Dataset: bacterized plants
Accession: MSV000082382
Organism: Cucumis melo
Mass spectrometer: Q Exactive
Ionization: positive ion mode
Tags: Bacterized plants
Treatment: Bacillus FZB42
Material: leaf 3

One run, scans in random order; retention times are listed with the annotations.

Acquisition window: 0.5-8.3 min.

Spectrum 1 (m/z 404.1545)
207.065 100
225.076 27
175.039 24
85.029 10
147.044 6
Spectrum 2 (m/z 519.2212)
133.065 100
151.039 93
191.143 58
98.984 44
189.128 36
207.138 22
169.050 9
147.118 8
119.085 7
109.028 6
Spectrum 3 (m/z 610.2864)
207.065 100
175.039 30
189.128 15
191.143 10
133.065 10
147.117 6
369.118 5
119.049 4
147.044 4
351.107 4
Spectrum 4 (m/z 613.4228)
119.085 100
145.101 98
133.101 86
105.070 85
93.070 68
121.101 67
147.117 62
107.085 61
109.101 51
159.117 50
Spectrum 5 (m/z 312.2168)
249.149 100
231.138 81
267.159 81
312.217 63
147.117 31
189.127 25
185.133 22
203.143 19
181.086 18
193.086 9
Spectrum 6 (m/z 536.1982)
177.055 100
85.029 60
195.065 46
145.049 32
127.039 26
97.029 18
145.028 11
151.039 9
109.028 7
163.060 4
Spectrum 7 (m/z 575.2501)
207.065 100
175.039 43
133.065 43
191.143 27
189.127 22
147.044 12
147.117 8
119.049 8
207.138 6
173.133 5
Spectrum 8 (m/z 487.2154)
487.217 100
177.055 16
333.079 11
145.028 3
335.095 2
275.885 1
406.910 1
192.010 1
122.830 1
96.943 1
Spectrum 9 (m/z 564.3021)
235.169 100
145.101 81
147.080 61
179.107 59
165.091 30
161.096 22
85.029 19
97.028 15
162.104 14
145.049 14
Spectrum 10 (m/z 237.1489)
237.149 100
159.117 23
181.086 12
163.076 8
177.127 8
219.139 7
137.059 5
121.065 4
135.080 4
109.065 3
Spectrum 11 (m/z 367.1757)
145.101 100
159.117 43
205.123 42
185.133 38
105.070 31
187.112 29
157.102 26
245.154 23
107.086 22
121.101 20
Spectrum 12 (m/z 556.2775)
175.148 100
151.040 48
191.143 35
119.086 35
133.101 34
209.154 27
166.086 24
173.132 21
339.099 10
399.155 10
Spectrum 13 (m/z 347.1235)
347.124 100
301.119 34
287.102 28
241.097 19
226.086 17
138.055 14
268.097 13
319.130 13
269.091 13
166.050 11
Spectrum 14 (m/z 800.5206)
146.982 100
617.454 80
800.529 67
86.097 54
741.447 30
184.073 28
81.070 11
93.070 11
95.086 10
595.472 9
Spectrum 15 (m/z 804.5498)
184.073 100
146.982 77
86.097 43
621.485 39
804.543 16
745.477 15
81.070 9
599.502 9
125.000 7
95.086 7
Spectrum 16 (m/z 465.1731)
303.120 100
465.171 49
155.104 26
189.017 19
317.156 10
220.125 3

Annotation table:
1 (404.1545): Ion C17H26NO10+, likely [M+NH4]+ of C17H22O10; structure open. Class: Organooxygen compounds. It comes off at 1.8 min.
Annotated peaks: m/z 225.076 C11H13O5+; m/z 207.065 C11H11O4+; m/z 175.039 C10H7O3+; m/z 147.044 C9H7O2+; m/z 85.029 C4H5O2+
Possible structures for C17H22O10 [M+NH4]+ (probability): Sinapic acid O-glucoside, COc1cc(C=CC(=O)O)cc(OC)c1OC1OC(CO)C(O)C(O)C1O: 44%; Sinapoylhexoside, COc1cc(C=CC(=O)OC2OC(CO)C(O)C(O)C2O)cc(OC)c1O: 40%; none of these: 16%
2 (519.2212): Composition C27H35O10+; not identified further. It comes off at 3.0 min.
Annotated peaks: m/z 207.138 C13H19O2+; m/z 191.143 C13H19O+; m/z 189.128 C13H17O+; m/z 169.050 C8H9O4+; m/z 151.039 C8H7O3+; m/z 147.118 C11H15+; m/z 133.065 C9H9O+; m/z 119.085 C9H11+; m/z 109.028 C6H5O2+
3 (610.2864): Ion C30H44NO12+, likely [M+NH4]+ of C30H40O12; structure open. It comes off at 3.2 min.
Annotated peaks: m/z 369.118 C17H21O9+; m/z 351.107 C17H19O8+; m/z 207.065 C11H11O4+; m/z 191.143 C13H19O+; m/z 189.128 C13H17O+; m/z 175.039 C10H7O3+; m/z 147.117 C11H15+; m/z 147.044 C9H7O2+; m/z 133.065 C9H9O+; m/z 119.049 C8H7O+
4 (613.4228): Ion formula probably C41H57O4+. It comes off at 6.0 min.
Annotated peaks: m/z 159.117 C12H15+; m/z 147.117 C11H15+; m/z 145.101 C11H13+; m/z 133.101 C10H13+; m/z 121.101 C9H13+; m/z 119.085 C9H11+; m/z 109.101 C8H13+; m/z 107.085 C8H11+; m/z 105.070 C8H9+; m/z 93.070 C7H9+
5 (312.2168): Level 4: C17H30NO4+. It comes off at 2.8 min.
Annotated peaks: m/z 312.217 C17H30NO4+ (precursor); m/z 267.159 C15H23O4+ (loss of C2H7N); m/z 249.149 C15H21O3+ (loss of C2H9NO); m/z 231.138 C15H19O2+ (loss of C2H11NO2); m/z 203.143 C14H19O+; m/z 185.133 C14H17+; m/z 181.086 C10H13O3+; m/z 147.117 C11H15+
6 (536.1982): Level 3: related to the [M+NH4]+ ion of Fructofuranosyl 6-O-(4-hydroxybenzoyl)-alpha-D-glucopyranoside, O=C(OCC1OC(OC2(CO)OC(CO)C(O)C2O)C(O)C(O)C1O)c1ccc(O)cc1, with +C3H4O (+56.0262 Da). (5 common, 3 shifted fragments) That gives C22H30O14 ([M+NH4]+). The formula is firmer than the structure. It comes off at 1.8 min.
Annotated peaks: m/z 195.065 C10H11O4+; m/z 177.055 C10H9O3+; m/z 145.049 C6H9O4+; m/z 127.039 C6H7O3+; m/z 109.028 C6H5O2+; m/z 97.029 C5H5O2+; m/z 85.029 C4H5O2+
7 (575.2501): Composition C30H39O11+; not identified further. It comes off at 3.2 min.
Annotated peaks: m/z 207.138 C13H19O2+; m/z 207.065 C11H11O4+; m/z 191.143 C13H19O+; m/z 189.127 C13H17O+; m/z 175.039 C10H7O3+; m/z 173.133 C13H17+; m/z 147.117 C11H15+; m/z 147.044 C9H7O2+; m/z 133.065 C9H9O+; m/z 119.049 C8H7O+
8 (487.2154): Ion C21H36NaO11+, likely [M+Na]+ of C21H36O11; structure open. Class: Fatty Acyls. It comes off at 2.2 min.
Annotated peaks: m/z 487.217 C21H36NaO11+ (precursor); m/z 335.095 C11H20NaO10+; m/z 333.079 C11H18NaO10+; m/z 177.055 C10H9O3+; m/z 145.028 C9H5O2+
Possible structures for C21H36O11 [M+Na]+ (probability): C=CC(C)(CCC=C(C)CO)OC1OC(COC2OCC(O)C(O)C2O)C(O)C(O)C1O: 11%; C=CC(C)(CCC=C(C)CO)OC1OC(COC2OCC(O)(CO)C2O)C(O)C(O)C1O: 6%; none of these: 83%
9 (564.3021): Ion C26H46NO12+, likely [M+NH4]+ of C26H42O12; structure open. It comes off at 3.7 min.
Annotated peaks: m/z 235.169 C15H23O2+; m/z 179.107 C11H15O2+; m/z 165.091 C10H13O2+; m/z 162.104 C11H14O+•; m/z 161.096 C11H13O+; m/z 147.080 C10H11O+; m/z 145.101 C11H13+; m/z 145.049 C6H9O4+; m/z 97.028 C5H5O2+; m/z 85.029 C4H5O2+
10 (237.1489): Composition C14H21O3+; not identified further. It comes off at 3.3 min.
Annotated peaks: m/z 237.149 C14H21O3+ (precursor); m/z 219.139 C14H19O2+ (loss of H2O); m/z 181.086 C10H13O3+ (loss of C4H8); m/z 177.127 C12H17O+ (loss of C2H4O2); m/z 163.076 C10H11O2+ (loss of C4H10O); m/z 159.117 C12H15+ (loss of C2H6O3); m/z 137.059 C8H9O2+; m/z 135.080 C9H11O+; m/z 121.065 C8H9O+; m/z 109.065 C7H9O+
11 (367.1757): Composition C19H27O7+; not identified further. It comes off at 3.2 min.
Annotated peaks: m/z 245.154 C16H21O2+; m/z 205.123 C13H17O2+; m/z 187.112 C13H15O+; m/z 185.133 C14H17+; m/z 159.117 C12H15+; m/z 157.102 C12H13+; m/z 145.101 C11H13+; m/z 121.101 C9H13+; m/z 107.086 C8H11+; m/z 105.070 C8H9+
12 (556.2775): Composition C27H42NO11+; not identified further. Class: Tannins. It comes off at 2.9 min.
Annotated peaks: m/z 209.154 C13H21O2+; m/z 191.143 C13H19O+; m/z 175.148 C13H19+; m/z 173.132 C13H17+; m/z 166.086 C9H12NO2+; m/z 151.040 C8H7O3+; m/z 133.101 C10H13+; m/z 119.086 C9H11+
13 (347.1235): Ion C17H19N2O6+, likely [M+H]+ of C17H18N2O6; structure open. It comes off at 2.1 min.
Annotated peaks: m/z 347.124 C17H19N2O6+ (precursor); m/z 319.130 C16H19N2O5+ (loss of CO); m/z 301.119 C16H17N2O4+ (loss of CH2O2); m/z 287.102 C15H15N2O4+ (loss of C2H4O2); m/z 269.091 C15H13N2O3+ (loss of C2H6O3); m/z 268.097 C16H14NO3+ (loss of CH5NO3); m/z 241.097 C14H13N2O2+; m/z 226.086 C14H12NO2+; m/z 166.050 C8H8NO3+; m/z 138.055 C7H8NO2+
14 (800.5206): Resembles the [M+Na]+ spectrum of PC 36:4 (m/z 804.5514); the precursor differs by -H4. (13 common, 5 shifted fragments) Likely C44H76NO8P, observed as [M+Na]+. The formula is firmer than the structure. It comes off at 7.7 min.
Annotated peaks: m/z 800.529 C44H76NNaO8P+ (precursor); m/z 741.447 C41H67NaO8P+ (loss of C3H9N); m/z 146.982 C2H5NaO4P+; m/z 95.086 C7H11+; m/z 93.070 C7H9+; m/z 86.097 C5H12N+; m/z 81.070 C6H9+
15 (804.5498): [M+H]+ of PC 38:7, C46H78NO8P. It comes off at 5.4 min.
Annotated peaks: m/z 745.477 C43H70O8P+ (loss of C3H9N); m/z 599.502 C39H67O4+; m/z 184.073 C5H15NO4P+; m/z 125.000 C2H6O4P+; m/z 95.086 C7H11+; m/z 86.097 C5H12N+; m/z 81.070 C6H9+
16 (465.1731): Ion C21H30NaO10+, likely [M+Na]+ of C21H30O10; structure open. It comes off at 3.0 min.
Annotated peaks: m/z 465.171 C21H30NaO10+ (precursor); m/z 317.156 C13H26NaO7+; m/z 303.120 C15H20NaO5+; m/z 189.017 C8H6NaO4+; m/z 155.104 C7H16NaO2+
